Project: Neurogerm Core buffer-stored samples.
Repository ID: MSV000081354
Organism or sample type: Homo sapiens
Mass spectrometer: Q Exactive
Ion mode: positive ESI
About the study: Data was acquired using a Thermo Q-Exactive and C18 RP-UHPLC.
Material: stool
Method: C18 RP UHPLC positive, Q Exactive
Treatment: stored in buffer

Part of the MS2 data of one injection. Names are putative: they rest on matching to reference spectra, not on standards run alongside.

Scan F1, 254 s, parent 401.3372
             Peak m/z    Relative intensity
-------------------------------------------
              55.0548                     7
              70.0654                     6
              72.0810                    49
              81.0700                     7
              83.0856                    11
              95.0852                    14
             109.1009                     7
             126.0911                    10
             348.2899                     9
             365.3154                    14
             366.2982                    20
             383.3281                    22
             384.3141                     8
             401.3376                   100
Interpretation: Ion C22H45N2O4+, likely [M+H]+ of C22H44N2O4; structure open.

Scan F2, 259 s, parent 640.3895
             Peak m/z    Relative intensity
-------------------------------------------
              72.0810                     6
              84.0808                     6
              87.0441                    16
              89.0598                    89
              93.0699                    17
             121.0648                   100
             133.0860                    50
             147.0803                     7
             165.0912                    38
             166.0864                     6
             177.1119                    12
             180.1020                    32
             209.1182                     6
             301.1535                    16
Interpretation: Composition C30H58NO13+; not identified further. Likely class: Phenol ethers.

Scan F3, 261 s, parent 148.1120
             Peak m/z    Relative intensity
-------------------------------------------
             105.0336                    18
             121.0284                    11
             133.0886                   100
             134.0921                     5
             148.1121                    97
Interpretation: Composition C10H14N+; not identified further.

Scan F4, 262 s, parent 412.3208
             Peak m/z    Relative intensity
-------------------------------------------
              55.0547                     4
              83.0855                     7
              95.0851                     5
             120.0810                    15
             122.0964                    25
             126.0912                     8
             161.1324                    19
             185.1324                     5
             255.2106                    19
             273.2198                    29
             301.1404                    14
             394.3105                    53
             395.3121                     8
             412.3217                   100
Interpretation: Composition C27H42NO2+; not identified further. Likely class: Steroids and steroid derivatives.

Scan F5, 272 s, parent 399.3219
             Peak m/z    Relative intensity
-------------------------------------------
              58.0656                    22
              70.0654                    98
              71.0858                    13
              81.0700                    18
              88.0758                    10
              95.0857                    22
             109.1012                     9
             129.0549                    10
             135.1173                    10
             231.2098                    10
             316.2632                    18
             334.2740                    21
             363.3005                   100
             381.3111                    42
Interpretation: Ion C22H43N2O4+, likely [M+H]+ of C22H42N2O4; structure open.

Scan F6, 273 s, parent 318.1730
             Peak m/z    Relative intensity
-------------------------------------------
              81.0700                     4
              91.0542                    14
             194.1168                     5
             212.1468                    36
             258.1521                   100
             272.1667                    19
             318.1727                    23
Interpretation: Ion C15H28NO4S+, likely [M+H]+ of C15H27NO4S; structure open. Likely class: Carboxylic acids and derivatives.

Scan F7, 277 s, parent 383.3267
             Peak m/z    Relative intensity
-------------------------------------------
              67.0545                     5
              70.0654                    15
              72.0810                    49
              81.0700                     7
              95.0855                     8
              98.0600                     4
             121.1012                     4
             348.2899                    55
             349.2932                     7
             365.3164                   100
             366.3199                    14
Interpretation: Ion C22H43N2O3+, likely [M+H]+ of C22H42N2O3; structure open.

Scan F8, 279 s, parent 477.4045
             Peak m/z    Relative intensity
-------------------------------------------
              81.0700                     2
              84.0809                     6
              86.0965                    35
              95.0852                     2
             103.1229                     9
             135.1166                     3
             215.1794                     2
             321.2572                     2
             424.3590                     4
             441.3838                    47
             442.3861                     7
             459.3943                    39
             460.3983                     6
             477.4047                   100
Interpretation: Ion C29H53N2O3+, likely [M+H]+ of C29H52N2O3; structure open. Likely class: Steroids and steroid derivatives.
Chance of each structure for C29H52N2O3 [M+H]+: 0.11 CC(CCC(=O)NCCCCCN)C1CCC2C3CCC4CC(O)CCC4(C)C3CC(O)C12C (in silico); 0.89 not listed

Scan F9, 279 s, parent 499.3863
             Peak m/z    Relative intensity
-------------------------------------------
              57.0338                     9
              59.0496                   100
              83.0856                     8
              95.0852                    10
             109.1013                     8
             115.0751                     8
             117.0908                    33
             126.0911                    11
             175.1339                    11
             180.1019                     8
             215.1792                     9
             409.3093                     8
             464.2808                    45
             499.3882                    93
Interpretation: Ion C29H52N2NaO3+, likely [M+Na]+ of C29H52N2O3; structure open. Likely class: Steroids and steroid derivatives. This ion alone may not settle the call.

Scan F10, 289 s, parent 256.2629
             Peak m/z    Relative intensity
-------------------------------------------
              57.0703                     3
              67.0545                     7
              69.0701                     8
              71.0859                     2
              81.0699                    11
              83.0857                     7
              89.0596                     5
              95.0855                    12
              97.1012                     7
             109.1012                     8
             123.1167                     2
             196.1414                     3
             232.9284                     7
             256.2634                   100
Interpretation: Composition C16H34NO+; not identified further.

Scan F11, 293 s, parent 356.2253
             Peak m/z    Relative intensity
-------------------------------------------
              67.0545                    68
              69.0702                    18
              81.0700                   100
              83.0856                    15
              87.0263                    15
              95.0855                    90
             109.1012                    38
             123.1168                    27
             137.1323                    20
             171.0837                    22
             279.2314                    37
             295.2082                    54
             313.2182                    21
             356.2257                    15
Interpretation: Composition C19H34NO3S+; not identified further.

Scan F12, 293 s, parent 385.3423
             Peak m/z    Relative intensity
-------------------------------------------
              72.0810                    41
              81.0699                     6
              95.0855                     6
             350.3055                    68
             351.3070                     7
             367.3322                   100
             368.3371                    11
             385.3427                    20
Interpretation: Ion C22H45N2O3+, likely [M+H]+ of C22H44N2O3; structure open.

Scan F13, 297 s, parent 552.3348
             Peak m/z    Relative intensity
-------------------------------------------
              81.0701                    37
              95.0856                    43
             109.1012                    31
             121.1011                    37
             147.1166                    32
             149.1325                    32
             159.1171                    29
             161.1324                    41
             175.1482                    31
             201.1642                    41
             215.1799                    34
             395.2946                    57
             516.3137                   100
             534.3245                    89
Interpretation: Composition C30H50NO6S+; not identified further. Likely class: Steroids and steroid derivatives.

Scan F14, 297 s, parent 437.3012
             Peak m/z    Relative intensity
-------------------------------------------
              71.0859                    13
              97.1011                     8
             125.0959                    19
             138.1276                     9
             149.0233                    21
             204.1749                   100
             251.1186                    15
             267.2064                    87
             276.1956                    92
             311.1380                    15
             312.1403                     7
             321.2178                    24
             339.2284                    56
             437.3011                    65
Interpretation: Ion formula probably C24H41N2O5+.

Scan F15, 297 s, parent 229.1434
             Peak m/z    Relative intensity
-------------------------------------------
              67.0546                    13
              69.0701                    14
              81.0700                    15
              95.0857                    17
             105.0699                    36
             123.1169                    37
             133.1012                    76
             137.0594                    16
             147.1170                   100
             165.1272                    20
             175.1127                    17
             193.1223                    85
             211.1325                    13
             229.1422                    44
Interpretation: Ion C12H21O4+, likely [M+H]+ of C12H20O4; structure open.

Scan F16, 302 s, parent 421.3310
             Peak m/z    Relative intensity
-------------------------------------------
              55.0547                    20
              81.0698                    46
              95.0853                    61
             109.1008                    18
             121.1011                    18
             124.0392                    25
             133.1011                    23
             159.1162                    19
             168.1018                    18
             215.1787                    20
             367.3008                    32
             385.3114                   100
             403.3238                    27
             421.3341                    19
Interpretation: Composition C26H45O4+; not identified further.

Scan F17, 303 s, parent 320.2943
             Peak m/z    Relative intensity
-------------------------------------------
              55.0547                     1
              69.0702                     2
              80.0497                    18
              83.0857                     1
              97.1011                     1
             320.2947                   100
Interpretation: Ion C21H38NO+, likely [M]+ of C21H38NO; structure open. Likely class: Pyridines and derivatives.
Chance of each structure for C21H38NO [M]+: 0.16 16-pyridin-1-ium-1-ylhexadecan-1-ol, OCCCCCCCCCCCCCCCC[n+]1ccccc1; 0.84 not listed

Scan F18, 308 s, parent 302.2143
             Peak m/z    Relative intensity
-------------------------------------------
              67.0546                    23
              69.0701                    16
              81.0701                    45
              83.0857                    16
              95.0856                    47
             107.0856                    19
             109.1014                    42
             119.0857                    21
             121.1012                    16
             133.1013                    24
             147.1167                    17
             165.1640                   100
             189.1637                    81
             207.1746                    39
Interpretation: Ion formula probably C16H32NO2S+.

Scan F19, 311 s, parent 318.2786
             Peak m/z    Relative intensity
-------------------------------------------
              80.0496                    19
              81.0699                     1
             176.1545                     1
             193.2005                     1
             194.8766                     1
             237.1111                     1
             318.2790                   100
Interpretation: Composition C21H36NO+; not identified further.

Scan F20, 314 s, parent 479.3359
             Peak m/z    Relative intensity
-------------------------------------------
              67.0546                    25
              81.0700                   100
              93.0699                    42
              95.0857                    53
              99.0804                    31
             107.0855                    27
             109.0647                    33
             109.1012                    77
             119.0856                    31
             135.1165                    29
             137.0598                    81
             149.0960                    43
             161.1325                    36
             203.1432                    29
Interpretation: Composition C28H47O6+; not identified further.

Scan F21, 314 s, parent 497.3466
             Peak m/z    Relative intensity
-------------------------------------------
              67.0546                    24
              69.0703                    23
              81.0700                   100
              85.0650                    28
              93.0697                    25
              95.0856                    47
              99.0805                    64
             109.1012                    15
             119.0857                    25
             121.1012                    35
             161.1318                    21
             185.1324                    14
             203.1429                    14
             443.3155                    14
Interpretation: Ion formula probably C28H49O7+. This ion alone may not settle the call.

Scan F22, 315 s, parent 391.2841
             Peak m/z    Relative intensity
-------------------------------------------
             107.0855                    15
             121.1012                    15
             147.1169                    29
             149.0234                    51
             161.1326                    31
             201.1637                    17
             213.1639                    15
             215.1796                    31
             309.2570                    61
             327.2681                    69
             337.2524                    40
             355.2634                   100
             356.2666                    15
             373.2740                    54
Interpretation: [M+H]+, C24H38O4, CC(CCC(=O)O)C1CCC2C3CCC4CC(O)CCC4(C)C3CC(=O)C12C, 12-Ketolithocholic acid [level 2]

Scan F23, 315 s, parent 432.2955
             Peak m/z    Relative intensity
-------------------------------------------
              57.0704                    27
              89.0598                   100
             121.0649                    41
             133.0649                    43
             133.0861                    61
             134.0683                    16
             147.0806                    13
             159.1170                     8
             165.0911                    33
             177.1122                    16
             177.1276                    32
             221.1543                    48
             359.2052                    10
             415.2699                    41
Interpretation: Ion C22H42NO7+, likely [M+NH4]+ of C22H38O7; structure open.
Chance of each structure for C22H38O7 [M+NH4]+: 0.13 CC(C)(C)c1ccc(OCCOCCOCCOCCOCCOCCO)cc1 (in silico); 0.87 not listed

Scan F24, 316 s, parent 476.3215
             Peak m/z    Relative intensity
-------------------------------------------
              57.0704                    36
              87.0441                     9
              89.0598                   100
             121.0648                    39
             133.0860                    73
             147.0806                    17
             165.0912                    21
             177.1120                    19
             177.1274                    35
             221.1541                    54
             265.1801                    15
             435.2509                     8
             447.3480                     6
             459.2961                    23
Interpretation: Ion C24H46NO8+, likely [M+NH4]+ of C24H42O8; structure open.
Chance of each structure for C24H42O8 [M+NH4]+: 0.12 CC(C)(C)c1ccc(OCCOCCOCCOCCOCCOCCOCCO)cc1 (in silico); 0.03 CCC(C)c1ccc(OCCOCCOCCOCCOCCOCCOCCO)cc1 (in silico); 0.85 not listed

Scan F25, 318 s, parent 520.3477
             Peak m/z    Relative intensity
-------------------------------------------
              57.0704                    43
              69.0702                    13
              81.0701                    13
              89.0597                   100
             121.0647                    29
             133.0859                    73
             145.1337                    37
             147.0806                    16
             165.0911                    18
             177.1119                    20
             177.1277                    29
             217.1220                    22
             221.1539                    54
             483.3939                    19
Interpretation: Ion C26H50NO9+, likely [M+NH4]+ of C26H46O9; structure open.

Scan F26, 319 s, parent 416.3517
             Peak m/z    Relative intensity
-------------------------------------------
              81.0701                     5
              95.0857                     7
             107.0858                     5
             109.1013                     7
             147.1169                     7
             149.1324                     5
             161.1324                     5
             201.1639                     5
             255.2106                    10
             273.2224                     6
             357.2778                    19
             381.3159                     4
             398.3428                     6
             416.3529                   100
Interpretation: Ion formula probably C27H46NO2+.

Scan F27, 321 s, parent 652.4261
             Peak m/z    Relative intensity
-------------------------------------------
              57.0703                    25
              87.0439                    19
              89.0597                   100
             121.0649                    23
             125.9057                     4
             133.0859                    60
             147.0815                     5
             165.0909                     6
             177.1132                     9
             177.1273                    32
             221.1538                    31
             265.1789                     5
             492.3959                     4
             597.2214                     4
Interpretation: Ion C32H62NO12+, likely [M+NH4]+ of C32H58O12; structure open. Likely class: Benzene and substituted derivatives.
Chance of each structure for C32H58O12 [M+NH4]+: 0.22 CC(C)(C)c1ccc(OCCOCCOCCOCCOCCOCCOCCOCCOCCOCCOCCO)cc1 (in silico); 0.78 not listed

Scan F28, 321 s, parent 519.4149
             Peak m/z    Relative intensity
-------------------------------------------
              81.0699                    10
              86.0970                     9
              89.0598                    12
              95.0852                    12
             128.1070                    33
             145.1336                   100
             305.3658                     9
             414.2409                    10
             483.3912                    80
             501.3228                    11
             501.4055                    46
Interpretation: Ion C31H55N2O4+, likely [M+H]+ of C31H54N2O4; structure open. Likely class: Steroids and steroid derivatives.
Chance of each structure for C31H54N2O4 [M+H]+: 0.20 CC(=O)NCCCCCNC(=O)CCC(C)C1CCC2C3CCC4CC(O)CCC4(C)C3CC(O)C12C (in silico); 0.04 CC(=O)NCCCCCNC(=O)CCC(C)C1CCC2C3CC(O)C4CC(O)CCC4(C)C3CCC12C (in silico); 0.76 not listed

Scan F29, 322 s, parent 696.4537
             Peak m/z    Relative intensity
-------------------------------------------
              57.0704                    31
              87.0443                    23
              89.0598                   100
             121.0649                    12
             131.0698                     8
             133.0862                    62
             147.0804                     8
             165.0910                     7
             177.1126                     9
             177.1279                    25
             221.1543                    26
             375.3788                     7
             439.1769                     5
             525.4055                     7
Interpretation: Ion C34H66NO13+, likely [M+NH4]+ of C34H62O13; structure open. Likely class: Benzene and substituted derivatives.
Chance of each structure for C34H62O13 [M+NH4]+: 0.19 CC(C)(C)c1ccc(OCCOCCOCCOCCOCCOCCOCCOCCOCCOCCOCCOCCO)cc1 (in silico); 0.04 Cc1ccc(C(C)C)c(OCCOCCOCCOCCOCCOCCOCCOCCOCCOCCOCCOCCO)c1; 0.77 not listed

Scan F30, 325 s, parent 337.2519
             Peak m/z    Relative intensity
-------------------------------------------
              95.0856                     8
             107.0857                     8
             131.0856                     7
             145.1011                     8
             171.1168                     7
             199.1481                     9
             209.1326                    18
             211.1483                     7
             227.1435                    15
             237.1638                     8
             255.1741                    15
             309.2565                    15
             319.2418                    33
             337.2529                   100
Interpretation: Composition C24H33O+; not identified further.

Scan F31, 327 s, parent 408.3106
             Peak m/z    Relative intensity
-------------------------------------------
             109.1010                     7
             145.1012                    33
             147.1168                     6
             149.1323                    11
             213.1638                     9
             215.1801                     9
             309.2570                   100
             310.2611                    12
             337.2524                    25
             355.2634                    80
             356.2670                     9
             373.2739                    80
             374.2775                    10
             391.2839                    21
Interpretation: Tentative: 12-Ketolithocholic acid (C24H38O4, [M+NH4]+), CC(CCC(=O)O)C1CCC2C3CCC4CC(O)CCC4(C)C3CC(=O)C12C, or a close isomer. Compound class: Lipids and lipid-like molecules > Steroids and steroid derivatives.

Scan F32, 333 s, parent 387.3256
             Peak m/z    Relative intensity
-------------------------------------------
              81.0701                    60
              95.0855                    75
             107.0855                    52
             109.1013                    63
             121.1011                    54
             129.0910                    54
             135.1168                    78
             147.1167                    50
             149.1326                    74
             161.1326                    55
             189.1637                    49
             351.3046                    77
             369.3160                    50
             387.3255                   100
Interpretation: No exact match. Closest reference: 24(S)-hydroxycholesterol, CC(C)C(O)CCC(C)C1CCC2C3CC=C4CC(O)CCC4(C)C3CCC12C ([M+H-H2O]+ 385.3465), shifted by +1.9793 (+O -CH2). Ion formula C26H43O2+. The scaffold is a hypothesis.

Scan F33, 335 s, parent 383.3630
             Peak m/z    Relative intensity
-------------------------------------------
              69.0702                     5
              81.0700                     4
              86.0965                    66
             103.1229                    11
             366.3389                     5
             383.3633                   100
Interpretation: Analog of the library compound (CCCCCCCCCCCCCCC(=O)NCCCCCN); mass difference +56.0262, +C3H4O. So [M+H]+ of C23H46N2O2. The link is tentative.
